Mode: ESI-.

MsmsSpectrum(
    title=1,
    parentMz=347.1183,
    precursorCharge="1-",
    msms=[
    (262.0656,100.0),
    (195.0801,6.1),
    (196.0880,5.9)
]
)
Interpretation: [M-H]- of Torasemide (C16H20N4O3S); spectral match. Cc1cccc(Nc2ccncc2S(=O)(=O)NC(=O)NC(C)C)c1.
